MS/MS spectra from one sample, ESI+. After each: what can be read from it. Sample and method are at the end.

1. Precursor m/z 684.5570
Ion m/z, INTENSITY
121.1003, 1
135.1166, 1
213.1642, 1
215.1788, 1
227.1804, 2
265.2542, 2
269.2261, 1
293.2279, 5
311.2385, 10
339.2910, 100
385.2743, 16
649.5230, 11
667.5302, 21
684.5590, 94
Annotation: Head-group and chain ions give diacylglycerol: DG 18:1_22:6, C43H70O5, [M+NH4]+. Double-bond positions are not determined. Eluted at 7.5 min.
Peak assignments: m/z 293.2279 C22H29+; m/z 311.2385 C22H31O+; m/z 339.2910 C21H39O3+; m/z 385.2743 C25H37O3+; m/z 649.5230 C43H69O4+; m/z 667.5302 C43H71O5+; m/z 684.5590 C43H74NO5+ (precursor)

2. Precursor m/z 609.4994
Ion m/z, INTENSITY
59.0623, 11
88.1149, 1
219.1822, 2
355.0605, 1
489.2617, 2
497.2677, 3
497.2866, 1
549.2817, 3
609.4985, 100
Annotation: No annotation. Eluted at 7.5 min.

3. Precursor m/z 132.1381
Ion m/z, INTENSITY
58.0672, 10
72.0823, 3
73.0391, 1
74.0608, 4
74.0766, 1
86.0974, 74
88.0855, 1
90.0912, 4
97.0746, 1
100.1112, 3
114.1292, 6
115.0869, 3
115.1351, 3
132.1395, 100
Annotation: Ion C7H18NO+, likely [M+H]+ of C7H17NO; structure open. Class: Organonitrogen compounds. Confidence 0.92. Eluted at 7.5 min.
Peak assignments: m/z 74.0608 C3H8NO+; m/z 86.0974 C5H12N+; m/z 90.0912 C4H12NO+; m/z 100.1112 C6H14N+; m/z 132.1395 C7H18NO+ (precursor)

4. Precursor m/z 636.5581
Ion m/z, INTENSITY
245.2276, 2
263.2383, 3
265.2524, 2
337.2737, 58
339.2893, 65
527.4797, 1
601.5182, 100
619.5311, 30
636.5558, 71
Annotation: Level 3: DG 18:1_18:2 | C39H70O5 | [M+NH4]+. Eluted at 7.6 min.
Peak assignments: m/z 337.2737 C21H37O3+; m/z 339.2893 C21H39O3+; m/z 601.5182 C39H69O4+; m/z 619.5311 C39H71O5+; m/z 636.5558 C39H74NO5+ (precursor)

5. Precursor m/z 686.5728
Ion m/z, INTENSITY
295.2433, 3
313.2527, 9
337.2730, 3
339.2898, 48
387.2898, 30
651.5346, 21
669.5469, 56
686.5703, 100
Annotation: Fragments are those of a diacylglycerol. Mass fits DG 18:1_22:5, C43H72O5, as [M+NH4]+. Eluted at 7.6 min.
Peak assignments: m/z 295.2433 C22H31+; m/z 313.2527 C22H33O+; m/z 337.2730 C21H37O3+; m/z 339.2898 C21H39O3+; m/z 387.2898 C25H39O3+; m/z 651.5346 C43H71O4+; m/z 669.5469 C43H73O5+; m/z 686.5703 C43H76NO5+ (precursor)

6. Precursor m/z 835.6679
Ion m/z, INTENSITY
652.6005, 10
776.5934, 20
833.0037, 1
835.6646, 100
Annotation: [M+Na]+ of SM 42:2;O2, C47H93N2O6P. Confidence 0.99. Eluted at 7.8 min.
Peak assignments: m/z 776.5934 C44H84NNaO6P+; m/z 835.6646 C47H93N2NaO6P+ (precursor)

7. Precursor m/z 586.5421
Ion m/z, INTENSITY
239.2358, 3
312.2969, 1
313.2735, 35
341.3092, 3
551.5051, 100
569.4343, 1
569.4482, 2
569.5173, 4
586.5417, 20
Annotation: DG 16:0_16:0, C35H68O5, [M+NH4]+; diacylglycerol by its class-specific fragments. Eluted at 7.9 min.
Peak assignments: m/z 313.2735 C19H37O3+; m/z 551.5051 C35H67O4+; m/z 586.5417 C35H72NO5+ (precursor)

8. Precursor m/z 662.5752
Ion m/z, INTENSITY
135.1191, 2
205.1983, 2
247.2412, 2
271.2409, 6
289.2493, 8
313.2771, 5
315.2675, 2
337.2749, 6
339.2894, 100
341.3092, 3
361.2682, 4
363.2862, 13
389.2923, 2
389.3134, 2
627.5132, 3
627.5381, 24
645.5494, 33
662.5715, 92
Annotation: [M+NH4]+ of DG 18:1_20:3, C41H72O5 (rule-based lipid annotation). Eluted at 7.9 min.
Peak assignments: m/z 271.2409 C20H31+; m/z 337.2749 C21H37O3+; m/z 339.2894 C21H39O3+; m/z 627.5381 C41H71O4+; m/z 645.5494 C41H73O5+; m/z 662.5715 C41H76NO5+ (precursor)

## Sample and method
Sample origin: Rattus norvegicus
Sample metadata: method: RP LC-QTOF; material: plasma
Dataset: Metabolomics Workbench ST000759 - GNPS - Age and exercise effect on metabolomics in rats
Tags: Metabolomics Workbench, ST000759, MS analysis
